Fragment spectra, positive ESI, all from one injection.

{"Id": "S1", "ChargeState": "1+", "PrecMz": 204.1015, "ms2": [[204.1014, 61, "precursor"], [188.1066, 6], [186.0909, 5, "C12H12NO+ (loss of H2O)"], [183.0801, 4], [176.1066, 4, "C11H14NO+ (loss of CO)"], [164.1066, 34], [123.0437, 10, "C7H7O2+ (loss of C5H7N)"], [122.0961, 40, "C8H12N+ (loss of C4H2O2)"], [122.0678, 4], [121.0645, 100, "C8H9O+ (loss of C4H5NO)"], [107.0489, 4, "C7H7O+ (loss of C5H7NO)"], [105.0697, 42, "C8H9+ (loss of C4H5NO2)"], [84.0442, 37, "C4H6NO+"], [82.0650, 10, "C5H8N+"]]}
-> Composition C12H14NO2+; not identified further. Estimated probability 0.99. It comes off at 3.3 min.

{"Id": "S2", "ChargeState": "1+", "PrecMz": 220.1691, "ms2": [[220.1691, 84, "precursor"], [202.1586, 15, "C14H20N+ (loss of H2O)"], [202.1093, 5], [105.0697, 100, "C8H9+"]]}
-> C14H22NO+; most likely C14H21NO as [M+H]+. No structure assigned. Estimated probability 0.95. It comes off at 3.4 min.
Ranked candidates for C14H21NO [M+H]+: 3-methyl-N-(2-phenylethyl)pentanamide, CCC(C)CC(=O)NCCc1ccccc1 (7%) | Phenylethylamide 219.2, CCCCCC(=O)NCCc1ccccc1 (5%) | none of these (88%)

{"Id": "S3", "ChargeState": "1+", "PrecMz": 366.2165, "ms2": [[366.2182, 33, "precursor"], [348.1612, 4], [335.1978, 4], [247.1800, 6, "C15H23N2O+"], [240.1382, 11, "C16H18NO+"], [239.1207, 7], [214.1220, 15, "C14H16NO+"], [203.1176, 42, "C12H15N2O+"], [186.0910, 5, "C12H12NO+"], [164.1067, 7, "C10H14NO+"], [145.0841, 5], [144.0806, 100, "C10H10N+"], [122.0961, 5, "C8H12N+"], [105.0697, 9, "C8H9+"]]}
-> Formula C22H27N3O2 ([M+H]+), rings plus double bonds: 11. No structure assigned. It comes off at 3.7 min.

{"Id": "S4", "ChargeState": "1+", "PrecMz": 324.1697, "ms2": [[324.1700, 5, "precursor"], [215.1174, 19, "C13H15N2O+"], [203.1175, 42, "C12H15N2O+"], [173.1070, 15, "C11H13N2+"], [156.0804, 12, "C11H10N+"], [144.0805, 41, "C10H10N+"], [122.0598, 100, "C7H8NO+"]]}
-> C19H22N3O2+; most likely C19H21N3O2 as [M+H]+. No structure assigned. Class: Indoles and derivatives. Estimated probability 0.99. It comes off at 3.4 min.

{"Id": "S5", "ChargeState": "1+", "PrecMz": 297.1590, "ms2": [[297.1591, 100, "precursor"], [253.1328, 1, "C16H17N2O+ (loss of C2H4O)"], [239.1174, 2, "C15H15N2O+ (loss of C3H6O)"], [189.1383, 2, "C12H17N2+"], [186.0911, 8, "C12H12NO+"], [178.1222, 1, "C11H16NO+"], [137.1155, 1], [136.1119, 23, "C9H14N+"], [134.0598, 1, "C8H8NO+"], [120.0441, 3, "C7H6NO+"]]}
-> Composition C18H21N2O2+; not identified further. Estimated probability 1.00. It comes off at 3.7 min.

{"Id": "S6", "ChargeState": "1+", "PrecMz": 253.1907, "ms2": [[253.1906, 100, "precursor"], [235.1800, 17, "C14H23N2O+ (loss of H2O)"], [208.1521, 3], [207.1488, 56, "C12H19N2O+ (loss of C2H6O)"], [164.1263, 3], [163.1226, 59, "C10H15N2+ (loss of C4H10O2)"], [73.0647, 14, "C4H9O+"]]}
-> C14H25N2O2+; most likely C14H24N2O2 as [M+H]+. No structure assigned. Estimated probability 0.86. It comes off at 3.6 min.

{"Id": "S7", "ChargeState": "1+", "PrecMz": 341.1850, "ms2": [[341.1844, 12, "precursor"], [323.1743, 9, "C20H23N2O2+ (loss of H2O)"], [295.1797, 16, "C19H23N2O+ (loss of CH2O2)"], [232.1326, 15, "C14H18NO2+"], [215.1256, 5], [214.1222, 59, "C14H16NO+"], [205.1333, 5, "C12H17N2O+"], [189.1101, 7], [188.1066, 100, "C12H14NO+"], [124.0754, 6, "C7H10NO+"], [110.0598, 15, "C6H8NO+"], [105.0697, 25, "C8H9+"]]}
-> C20H25N2O3+; most likely C20H24N2O3 as [M+H]+. No structure assigned. Estimated probability 0.84. It comes off at 3.3 min.

{"Id": "S8", "ChargeState": "1+", "PrecMz": 385.2112, "ms2": [[385.2155, 23, "precursor"], [367.2014, 12, "C22H27N2O3+ (loss of H2O)"], [349.1907, 8, "C22H25N2O2+ (loss of 2 H2O)"], [337.1588, 22], [323.1432, 11], [293.1326, 13], [274.1079, 19], [261.1066, 18], [259.1519, 7], [258.1484, 57, "C16H20NO2+"], [240.1380, 28, "C16H18NO+"], [232.1326, 58, "C14H18NO2+"], [215.1263, 9], [214.1223, 100, "C14H16NO+"], [191.1177, 11, "C11H15N2O+"], [176.0679, 6], [154.0860, 28, "C8H12NO2+"], [144.0806, 14, "C10H10N+"], [136.0755, 18, "C8H10NO+"], [123.0439, 6, "C7H7O2+"], [110.0599, 6, "C6H8NO+"], [105.0697, 14, "C8H9+"]]}
-> Composition C22H29N2O4+; not identified further. Estimated probability 0.99. It comes off at 3.6 min.

{"Id": "S9", "ChargeState": "1+", "PrecMz": 401.2062, "ms2": [[401.2058, 100, "precursor"], [383.1949, 1, "C22H27N2O4+ (loss of H2O)"], [343.1646, 1, "C19H23N2O4+ (loss of C3H6O)"], [341.1848, 3, "C20H25N2O3+ (loss of C2H4O2)"], [327.1690, 1, "C19H23N2O3+ (loss of C3H6O2)"], [323.1746, 2, "C20H23N2O2+ (loss of C2H6O3)"], [285.1951, 1, "C18H25N2O+"], [285.1592, 2, "C17H21N2O2+"], [257.1645, 1, "C16H21N2O+"], [243.1845, 1, "C16H23N2+"], [242.1771, 1], [231.1485, 2, "C14H19N2O+"], [208.1523, 1], [207.1487, 13, "C12H19N2O+"], [206.1410, 8, "C12H18N2O+•"], [203.1539, 1, "C13H19N2+"], [189.1383, 3, "C12H17N2+"], [188.1302, 1], [178.1095, 2, "C10H14N2O+•"], [177.0543, 2, "C10H9O3+"], [144.0805, 1, "C10H10N+"], [121.0281, 6, "C7H5O2+"]]}
-> C22H29N2O5+; most likely C22H28N2O5 as [M+H]+. No structure assigned. Estimated probability 0.92. It comes off at 3.6 min.

{"Id": "S10", "ChargeState": "1+", "PrecMz": 264.1201, "ms2": [[264.1203, 18, "precursor"], [221.1337, 7], [220.1304, 100, "C11H19NNaO2+ (loss of CO2)"], [204.0992, 35, "C10H15NNaO2+ (loss of C2H4O2)"], [162.0885, 4, "C8H13NNaO+"], [138.1276, 8, "C9H16N+"]]}
-> C12H19NNaO4+; most likely C12H19NO4 as [M+Na]+. No structure assigned. Estimated probability 0.90. It comes off at 3.5 min.

{"Id": "S11", "ChargeState": "1+", "PrecMz": 260.1277, "ms2": [[260.1275, 74, "precursor"], [243.1207, 6], [242.1170, 67, "C15H16NO2+ (loss of H2O)"], [241.1791, 8], [232.1328, 7, "C14H18NO2+ (loss of CO)"], [227.0938, 19, "C14H13NO2+•"], [224.1725, 4], [223.1688, 17], [214.1223, 10, "C14H16NO+ (loss of CH2O2)"], [145.0841, 11], [144.0806, 72, "C10H10N+"], [135.1167, 5, "C10H15+"], [128.1069, 12, "C7H14NO+"], [121.1010, 9, "C9H13+"], [109.1010, 6, "C8H13+"], [107.0853, 5, "C8H11+"], [106.0731, 6], [105.0698, 100, "C8H9+"], [95.0854, 14, "C7H11+"], [93.0698, 5, "C7H9+"], [81.0698, 11, "C6H9+"], [69.0699, 5, "C5H9+"]]}
-> Composition C15H18NO3+; not identified further. Estimated probability 1.00. It comes off at 3.7 min.

{"Id": "S12", "ChargeState": "1+", "PrecMz": 344.1847, "ms2": [[344.1847, 100, "precursor"], [326.1743, 14, "C20H24NO3+ (loss of H2O)"], [286.1434, 4, "C17H20NO3+ (loss of C3H6O)"], [282.1478, 4, "C18H20NO2+ (loss of C2H6O2)"], [242.1534, 4, "C16H20NO+"], [223.0960, 21, "C12H15O4+"], [218.1535, 16, "C14H20NO+"], [205.0855, 6, "C12H13O3+"], [192.1383, 7, "C12H18NO+"], [191.1543, 5], [183.0649, 18, "C9H11O4+"], [181.0856, 19, "C10H13O3+"], [174.1274, 20, "C12H16N+"], [167.0700, 43, "C9H11O3+"], [165.0544, 7, "C9H9O3+"], [153.0543, 10, "C8H9O3+"], [139.0751, 28, "C8H11O2+"], [139.0388, 8, "C7H7O3+"], [122.0962, 11, "C8H12N+"], [121.0646, 7, "C8H9O+"], [105.0697, 34, "C8H9+"], [85.0283, 3, "C4H5O2+"]]}
-> Composition C20H26NO4+; not identified further. Estimated probability 1.00. It comes off at 3.6 min.

{"Id": "S13", "ChargeState": "1+", "PrecMz": 333.1805, "ms2": [[333.1800, 100, "precursor"], [315.1699, 13, "C18H23N2O3+ (loss of H2O)"], [293.1252, 4], [289.1539, 15, "C16H21N2O3+ (loss of C2H4O)"], [275.0901, 5], [249.1591, 9, "C14H21N2O2+ (loss of C4H4O2)"], [231.1483, 5, "C14H19N2O+"], [225.1095, 4], [222.0940, 4], [221.1641, 5, "C13H21N2O+"], [205.1329, 4, "C12H17N2O+"], [203.1538, 5, "C13H19N2+"], [189.1382, 19, "C12H17N2+"], [181.1331, 24, "C10H17N2O+"], [177.1381, 4, "C11H17N2+"], [163.1225, 29, "C10H15N2+"], [163.0722, 10], [153.0542, 10, "C8H9O3+"], [143.0938, 3], [137.1070, 6, "C8H13N2+"], [123.1165, 3, "C9H15+"], [110.0598, 9, "C6H8NO+"]]}
-> C18H25N2O4+ fits the precursor and fragments; [M+H]+ of C18H24N2O4. Structure not assigned. It comes off at 3.5 min.

{"Id": "S14", "ChargeState": "1+", "PrecMz": 259.1436, "ms2": [[259.1436, 66, "precursor"], [242.1362, 10], [241.1330, 100, "C15H17N2O+ (loss of H2O)"], [213.1381, 7, "C14H17N2+ (loss of CH2O2)"], [163.0862, 38, "C9H11N2O+ (loss of C6H8O)"], [135.0915, 7, "C8H11N2+"]]}
-> C15H19N2O2+; most likely C15H18N2O2 as [M+H]+. No structure assigned. Estimated probability 0.90. It comes off at 3.6 min.

{"Id": "S15", "ChargeState": "1+", "PrecMz": 203.0811, "ms2": [[203.0821, 13, "precursor"], [186.0908, 6], [186.0548, 4, "C11H8NO2+ (loss of NH3)"], [183.0802, 6], [163.1226, 7], [161.0791, 6], [160.0753, 100, "C10H10NO+ (loss of HNCO)"], [144.0805, 58, "C10H10N+ (loss of CHNO2)"], [121.0646, 4, "C8H9O+ (loss of C3H2N2O)"]]}
-> C11H11N2O2+; most likely C11H10N2O2 as [M+H]+. No structure assigned. Estimated probability 0.91. It comes off at 3.2 min.

{"Id": "S16", "ChargeState": "1+", "PrecMz": 302.2219, "ms2": [[302.2221, 97, "precursor"], [285.2152, 6], [284.2117, 83, "C18H26N3+ (loss of H2O)"], [259.1802, 9, "C16H23N2O+ (loss of C2H5N)"], [231.0648, 8], [201.1383, 4, "C13H17N2+"], [192.1579, 7], [191.1540, 100, "C12H19N2+"], [190.1225, 4, "C12H16NO+"], [189.1384, 8, "C12H17N2+"], [189.0657, 6], [181.1064, 4], [180.1017, 17], [177.0883, 4], [171.0550, 10], [165.1021, 4, "C9H13N2O+"], [163.1226, 5, "C10H15N2+"], [163.0724, 28], [69.0335, 5, "C4H5O+"]]}
-> Composition C18H28N3O+; not identified further. Estimated probability 0.96. It comes off at 3.7 min.

{"Id": "S17", "ChargeState": "1+", "PrecMz": 240.1046, "ms2": [[240.1042, 81, "precursor"], [222.0941, 64, "C12H16NOS+ (loss of H2O)"], [198.1121, 47], [198.0942, 100, "C10H16NOS+ (loss of C2H2O)"], [191.1273, 7], [190.1222, 88, "C12H16NO+ (loss of H2OS)"], [181.0857, 16], [180.1014, 23, "C10H14NO2+ (loss of C2H4S)"], [180.0837, 32, "C10H14NS+ (loss of C2H4O2)"], [164.1066, 22, "C10H14NO+ (loss of C2H4OS)"], [154.0681, 28, "C8H12NS+ (loss of C4H6O2)"], [153.0907, 16, "C9H13O2+ (loss of C3H5NS)"], [153.0542, 6], [152.1066, 6, "C9H14NO+ (loss of C3H4OS)"], [149.1198, 10, "C10H15N+•"], [148.1117, 74, "C10H14N+ (loss of C2H4O2S)"], [146.0961, 19, "C10H12N+ (loss of C2H6O2S)"], [136.1118, 8, "C9H14N+"], [131.0851, 8, "C10H11+"], [122.0961, 53, "C8H12N+"], [109.0885, 12], [108.0805, 9, "C7H10N+"]]}
-> Level 4: C12H17NO2S | [M+H]+. It comes off at 3.3 min.

{"Id": "S18", "ChargeState": "1+", "PrecMz": 348.1435, "ms2": [[348.1405, 6, "precursor"], [219.0647, 16, "C12H11O4+"], [181.1051, 5], [180.1015, 100, "C10H14NO2+"], [152.1066, 17, "C9H14NO+"], [151.0386, 10, "C8H7O3+"], [138.0911, 6, "C8H12NO+"], [69.0334, 52, "C4H5O+"]]}
-> C18H22NO6+; most likely C18H21NO6 as [M+H]+. No structure assigned. Estimated probability 0.84. It comes off at 3.2 min.

{"Id": "S19", "ChargeState": "1+", "PrecMz": 289.1540, "ms2": [[289.1539, 100, "precursor"], [231.1122, 9, "C13H15N2O2+ (loss of C3H6O)"], [206.1365, 2], [205.1331, 24, "C12H17N2O+ (loss of C4H4O2)"], [177.1382, 22, "C11H17N2+"], [163.1226, 12, "C10H15N2+"], [153.0542, 11, "C8H9O3+"], [144.0803, 2, "C10H10N+"], [138.1106, 2], [137.1070, 32, "C8H13N2+"], [136.0992, 2], [85.0282, 5, "C4H5O2+"]]}
-> Composition C16H21N2O3+; not identified further. Estimated probability 0.94. May be an in-source fragment of S13. It comes off at 3.5 min.

{"Id": "S20", "ChargeState": "1+", "PrecMz": 269.1278, "ms2": [[269.1276, 100, "precursor"], [252.1580, 6], [251.1169, 10, "C16H15N2O+ (loss of H2O)"], [250.1434, 6], [237.1590, 9], [227.1175, 63, "C14H15N2O+ (loss of C2H2O)"], [226.1099, 8], [223.0530, 7], [208.1327, 10], [198.0909, 8, "C13H12NO+ (loss of C3H5NO)"], [193.1331, 8], [188.1063, 9, "C12H14NO+ (loss of C4H3NO)"], [179.1060, 5], [160.0753, 42, "C10H10NO+"], [158.0596, 19, "C10H8NO+"], [136.0615, 6], [132.0805, 13, "C9H10N+"], [130.0648, 6, "C9H8N+"], [124.0754, 98, "C7H10NO+"], [112.0755, 13, "C6H10NO+"], [110.0598, 8, "C6H8NO+"], [105.0697, 8, "C8H9+"]]}
-> Composition C16H17N2O2+; not identified further. Estimated probability 0.94. It comes off at 3.2 min.

{"Id": "S21", "ChargeState": "1+", "PrecMz": 284.1306, "ms2": [[284.1312, 57, "precursor"], [267.1113, 10], [266.1186, 13], [240.1045, 9, "C12H18NO2S+ (loss of C2H4O)"], [209.1362, 7], [208.1328, 100, "C12H18NO2+ (loss of C2H4OS)"], [196.0788, 30, "C10H14NOS+ (loss of C4H8O2)"], [192.0839, 6, "C11H14NS+ (loss of C3H8O3)"], [190.1223, 27, "C12H16NO+ (loss of C2H6O2S)"], [180.0838, 12, "C10H14NS+"], [178.0681, 40, "C10H12NS+"], [160.0754, 6, "C10H10NO+"], [148.1116, 5, "C10H14N+"], [142.1224, 5, "C8H16NO+"], [136.0755, 5, "C8H10NO+"], [134.0963, 6, "C9H12N+"], [130.0649, 5, "C9H8N+"], [123.1166, 5, "C9H15+"], [121.0282, 5, "C7H5O2+"], [114.0912, 5, "C6H12NO+"], [81.0697, 5, "C6H9+"], [70.0651, 6, "C4H8N+"]]}
-> C14H22NO3S+; most likely C14H21NO3S as [M+H]+. No structure assigned. Estimated probability 0.80. It comes off at 3.2 min.

{"Id": "S22", "ChargeState": "1+", "PrecMz": 182.1172, "ms2": [[182.1172, 100, "precursor"], [164.1066, 14, "C10H14NO+ (loss of H2O)"], [154.1223, 8, "C9H16NO+ (loss of CO)"], [140.1067, 44, "C8H14NO+ (loss of C2H2O)"], [138.1275, 12, "C9H16N+ (loss of CO2)"], [138.0912, 3, "C8H12NO+ (loss of C2H4O)"], [136.1118, 10, "C9H14N+ (loss of CH2O2)"], [123.0802, 3, "C8H11O+ (loss of C2H5NO)"], [112.0755, 7, "C6H10NO+ (loss of C4H6O)"], [111.0677, 2], [100.0754, 4, "C5H10NO+ (loss of C5H6O)"], [99.0802, 33, "C6H11O+ (loss of C4H5NO)"], [98.0962, 5, "C6H12N+ (loss of C4H4O2)"], [96.0806, 18, "C6H10N+ (loss of C4H6O2)"], [95.0853, 9, "C7H11+ (loss of C3H5NO2)"], [84.0442, 19, "C4H6NO+ (loss of C6H10O)"], [81.0697, 6, "C6H9+"], [72.0807, 9, "C4H10N+"], [71.0855, 2, "C5H11+"], [71.0490, 10, "C4H7O+"], [69.0698, 2, "C5H9+"], [57.0337, 14, "C3H5O+"]]}
-> Composition C10H16NO2+; not identified further. Estimated probability 0.99. It comes off at 3.5 min.

{"Id": "S23", "ChargeState": "1+", "PrecMz": 267.1697, "ms2": [[267.1698, 48, "precursor"], [208.1520, 8], [207.1488, 100, "C12H19N2O+ (loss of C2H4O2)"], [189.1382, 36, "C12H17N2+ (loss of C2H6O3)"], [163.1226, 38, "C10H15N2+"]]}
-> C14H23N2O3+; most likely C14H22N2O3 as [M+H]+. No structure assigned. Estimated probability 0.84. It comes off at 3.5 min.

{"Id": "S24", "ChargeState": "1+", "PrecMz": 210.1485, "ms2": [[210.1485, 100, "precursor"], [192.1377, 4, "C12H18NO+ (loss of H2O)"], [182.1536, 17, "C11H20NO+ (loss of CO)"], [177.0541, 2], [167.1063, 9, "C10H15O2+ (loss of C2H5N)"], [166.0943, 2], [164.1432, 2, "C11H18N+ (loss of CH2O2)"], [164.1064, 2, "C10H14NO+ (loss of C2H6O)"], [140.1068, 4, "C8H14NO+ (loss of C4H6O)"], [139.0985, 2], [138.0911, 3, "C8H12NO+ (loss of C4H8O)"], [125.0959, 2, "C8H13O+ (loss of C4H7NO)"], [124.0754, 1, "C7H10NO+ (loss of C5H10O)"], [123.0802, 1, "C8H11O+ (loss of C4H9NO)"], [122.0961, 3, "C8H12N+ (loss of C4H8O2)"], [112.0755, 28, "C6H10NO+ (loss of C6H10O)"], [111.0678, 8], [110.0599, 5, "C6H8NO+"], [99.0803, 2, "C6H11O+"], [95.0490, 2, "C6H7O+"], [86.0962, 2, "C5H12N+"], [81.0698, 2, "C6H9+"]]}
-> C12H20NO2+; most likely C12H19NO2 as [M+H]+. No structure assigned. Estimated probability 0.93. It comes off at 3.4 min.

{"Id": "S25", "ChargeState": "1+", "PrecMz": 140.1067, "ms2": [[140.1067, 100, "precursor"], [125.0832, 4], [123.0803, 4, "C8H11O+ (loss of NH3)"], [122.0962, 32, "C8H12N+ (loss of H2O)"], [116.9656, 4], [112.1118, 5, "C7H14N+ (loss of CO)"], [112.0755, 14, "C6H10NO+ (loss of C2H4)"], [111.0677, 5], [98.0962, 26, "C6H12N+ (loss of C2H2O)"], [98.0598, 3, "C5H8NO+ (loss of C3H6)"], [97.0646, 9, "C6H9O+ (loss of C2H5N)"], [96.0805, 15, "C6H10N+ (loss of C2H4O)"], [95.0853, 10, "C7H11+ (loss of CH3NO)"], [95.0489, 7, "C6H7O+ (loss of C2H7N)"], [94.0649, 42, "C6H8N+ (loss of C2H6O)"], [93.0697, 3, "C7H9+ (loss of CH5NO)"], [81.0697, 8, "C6H9+ (loss of C2H5NO)"], [79.0541, 4, "C6H7+ (loss of C2H7NO)"], [70.0650, 6, "C4H8N+ (loss of C4H6O)"], [69.0698, 5, "C5H9+ (loss of C3H5NO)"], [67.0542, 9, "C5H7+ (loss of C3H7NO)"], [56.0497, 4, "C3H6N+ (loss of C5H8O)"]]}
-> Composition C8H14NO+; not identified further. Estimated probability 1.00. It comes off at 3.4 min.

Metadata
Species: Alternaria
Instrument: Q Exactive
Run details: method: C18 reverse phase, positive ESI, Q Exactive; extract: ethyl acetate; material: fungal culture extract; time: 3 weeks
Dataset: Chemical and Genetic Fungal Diversity
